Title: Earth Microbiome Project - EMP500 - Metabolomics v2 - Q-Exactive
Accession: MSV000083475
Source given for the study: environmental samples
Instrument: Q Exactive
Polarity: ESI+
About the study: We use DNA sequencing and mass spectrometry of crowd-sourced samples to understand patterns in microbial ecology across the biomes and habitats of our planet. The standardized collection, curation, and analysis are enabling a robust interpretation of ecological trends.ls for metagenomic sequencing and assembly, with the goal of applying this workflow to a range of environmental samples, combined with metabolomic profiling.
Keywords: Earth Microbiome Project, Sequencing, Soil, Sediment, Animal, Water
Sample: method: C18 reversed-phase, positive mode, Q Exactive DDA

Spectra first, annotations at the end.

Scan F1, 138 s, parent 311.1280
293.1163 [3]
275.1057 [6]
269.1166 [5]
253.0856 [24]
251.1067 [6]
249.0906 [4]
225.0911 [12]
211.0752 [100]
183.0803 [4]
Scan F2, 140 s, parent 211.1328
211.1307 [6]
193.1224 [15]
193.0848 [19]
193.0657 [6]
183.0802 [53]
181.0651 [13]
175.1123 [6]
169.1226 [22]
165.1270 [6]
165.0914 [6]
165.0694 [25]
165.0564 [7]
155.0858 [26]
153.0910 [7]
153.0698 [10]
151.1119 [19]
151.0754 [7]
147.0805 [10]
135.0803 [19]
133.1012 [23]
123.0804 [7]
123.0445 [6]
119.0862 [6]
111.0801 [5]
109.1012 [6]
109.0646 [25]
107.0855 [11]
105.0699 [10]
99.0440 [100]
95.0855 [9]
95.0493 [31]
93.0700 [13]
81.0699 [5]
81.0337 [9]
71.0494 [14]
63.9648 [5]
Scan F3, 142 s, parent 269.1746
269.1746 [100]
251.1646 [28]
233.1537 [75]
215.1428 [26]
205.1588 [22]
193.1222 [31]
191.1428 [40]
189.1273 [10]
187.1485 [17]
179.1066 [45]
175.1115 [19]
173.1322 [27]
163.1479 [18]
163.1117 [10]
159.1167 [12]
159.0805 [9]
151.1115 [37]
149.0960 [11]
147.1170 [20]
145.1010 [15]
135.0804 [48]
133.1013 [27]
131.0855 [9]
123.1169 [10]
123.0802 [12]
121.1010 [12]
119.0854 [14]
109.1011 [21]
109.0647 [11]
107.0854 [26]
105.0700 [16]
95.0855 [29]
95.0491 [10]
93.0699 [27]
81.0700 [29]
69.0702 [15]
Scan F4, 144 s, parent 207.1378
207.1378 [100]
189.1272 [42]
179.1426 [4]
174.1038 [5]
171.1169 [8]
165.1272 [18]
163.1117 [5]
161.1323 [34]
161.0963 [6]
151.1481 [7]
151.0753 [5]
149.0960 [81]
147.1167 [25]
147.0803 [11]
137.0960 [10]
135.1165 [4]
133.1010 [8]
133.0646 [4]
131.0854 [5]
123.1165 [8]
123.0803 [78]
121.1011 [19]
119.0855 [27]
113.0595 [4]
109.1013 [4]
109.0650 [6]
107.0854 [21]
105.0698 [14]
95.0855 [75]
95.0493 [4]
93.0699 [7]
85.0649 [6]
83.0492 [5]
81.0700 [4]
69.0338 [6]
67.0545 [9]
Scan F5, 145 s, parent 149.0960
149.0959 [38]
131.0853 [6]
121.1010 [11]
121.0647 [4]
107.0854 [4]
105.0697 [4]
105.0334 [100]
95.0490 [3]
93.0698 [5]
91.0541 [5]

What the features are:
F1 (311.1280): The ion is C19H19O4+.
Fragment ions: 211.0752 C14H11O2+ | 225.0911 C15H13O2+ (loss of C4H6O2) | 251.1067 C17H15O2+ (loss of C2H4O2) | 253.0856 C16H13O3+ (loss of C3H6O) | 269.1166 C17H17O3+ (loss of C2H2O) | 275.1057 C19H15O2+ (loss of 2 H2O)
F2 (211.1328): The ion is C12H19O3+.
Fragment ions: 71.0494 C4H7O+ | 81.0337 C5H5O+ | 81.0699 C6H9+ | 93.0700 C7H9+ | 95.0493 C6H7O+ | 95.0855 C7H11+ | 99.0440 C5H7O2+ | 105.0699 C8H9+ | 107.0855 C8H11+ | 109.0646 C7H9O+ | 109.1012 C8H13+ | 111.0801 C7H11O+ | 119.0862 C9H11+ (loss of C3H8O3) | 123.0445 C7H7O2+ (loss of C5H12O) | 123.0804 C8H11O+ (loss of C4H8O2) | 133.1012 C10H13+ (loss of C2H6O3) | 135.0803 C9H11O+ (loss of C3H8O2) | 147.0805 C10H11O+ (loss of C2H8O2) | 151.0754 C9H11O2+ (loss of C3H8O) | 151.1119 C10H15O+ (loss of C2H4O2) | 153.0910 C9H13O2+ (loss of C3H6O) | 165.0914 C10H13O2+ (loss of C2H6O) | 165.1270 C11H17O+ (loss of CH2O2) | 169.1226 C10H17O2+ (loss of C2H2O) | 175.1123 C12H15O+ (loss of 2 H2O) | 193.1224 C12H17O2+ (loss of H2O) | 211.1307 precursor
F3 (269.1746): C15H25O4+; most likely C15H24O4 as [M+H]+. No structure assigned. Estimated probability 0.89.
Fragment ions: 69.0702 C5H9+ | 81.0700 C6H9+ | 93.0699 C7H9+ | 95.0491 C6H7O+ | 95.0855 C7H11+ | 105.0700 C8H9+ | 107.0854 C8H11+ | 109.0647 C7H9O+ | 109.1011 C8H13+ | 119.0854 C9H11+ | 123.0802 C8H11O+ | 123.1169 C9H15+ | 131.0855 C10H11+ | 133.1013 C10H13+ | 135.0804 C9H11O+ | 145.1010 C11H13+ | 147.1170 C11H15+ | 149.0960 C10H13O+ | 151.1115 C10H15O+ | 159.1167 C12H15+ | 163.1117 C11H15O+ | 163.1479 C12H19+ | 173.1322 C13H17+ (loss of C2H8O4) | 175.1115 C12H15O+ (loss of C3H10O3) | 179.1066 C11H15O2+ (loss of C4H10O2) | 187.1485 C14H19+ (loss of CH6O4) | 189.1273 C13H17O+ (loss of C2H8O3) | 191.1428 C13H19O+ (loss of C2H6O3) | 193.1222 C12H17O2+ (loss of C3H8O2) | 205.1588 C14H21O+ (loss of CH2O2 + H2O) | 215.1428 C15H19O+ (loss of 3 H2O) | 233.1537 C15H21O2+ (loss of 2 H2O) | 251.1646 C15H23O3+ (loss of H2O) | 269.1746 precursor
Structure candidates for C15H24O4 [M+H]+, most likely first: 10% Deoxydihydro-artemisinin, CC1CCC2C(C)C(O)OC3OC4(C)CCC1C32O4 | 3% CC1CCC2C(C)COC3OC4(C)CCC1C32OO4 | 87% not listed
F4 (207.1378): The ion is C13H19O2+.
Fragment ions: 67.0545 C5H7+ | 69.0338 C4H5O+ | 81.0700 C6H9+ | 83.0492 C5H7O+ | 85.0649 C5H9O+ | 93.0699 C7H9+ | 95.0493 C6H7O+ | 95.0855 C7H11+ | 105.0698 C8H9+ | 107.0854 C8H11+ | 109.0650 C7H9O+ (loss of C6H10O) | 109.1013 C8H13+ (loss of C5H6O2) | 113.0595 C6H9O2+ (loss of C7H10) | 119.0855 C9H11+ (loss of C4H8O2) | 123.0803 C8H11O+ (loss of C5H8O) | 123.1165 C9H15+ (loss of C4H4O2) | 131.0854 C10H11+ (loss of C3H8O2) | 133.0646 C9H9O+ (loss of C4H10O) | 133.1010 C10H13+ (loss of C3H6O2) | 135.1165 C10H15+ (loss of C3H4O2) | 137.0960 C9H13O+ (loss of C4H6O) | 147.0803 C10H11O+ (loss of C3H8O) | 147.1167 C11H15+ (loss of C2H4O2) | 149.0960 C10H13O+ (loss of C3H6O) | 151.0753 C9H11O2+ (loss of C4H8) | 151.1481 C11H19+ (loss of C2O2) | 161.0963 C11H13O+ (loss of C2H6O) | 161.1323 C12H17+ (loss of CH2O2) | 163.1117 C11H15O+ (loss of C2H4O) | 165.1272 C11H17O+ (loss of C2H2O) | 171.1169 C13H15+ (loss of 2 H2O) | 179.1426 C12H19O+ (loss of CO) | 189.1272 C13H17O+ (loss of H2O) | 207.1378 precursor
Structure candidates for C13H18O2 [M+H]+, most likely first: 8% 4-Oxo-b-ionone, CC(=O)C=CC1=C(C)C(=O)CCC1(C)C | 5% 3,5,5-trimethyl-4-[(E)-3-oxobut-1-enyl]cyclohex-2-en-1-one, CC(=O)C=CC1C(C)=CC(=O)CC1(C)C | 87% not listed
F5 (149.0960): The ion is C10H13O+. Estimated probability 1.00.
Fragment ions: 91.0541 C7H7+ (loss of C3H6O) | 93.0698 C7H9+ (loss of C3H4O) | 105.0334 C7H5O+ (loss of C3H8) | 107.0854 C8H11+ (loss of C2H2O) | 121.0647 C8H9O+ (loss of C2H4) | 131.0853 C10H11+ (loss of H2O) | 149.0959 precursor
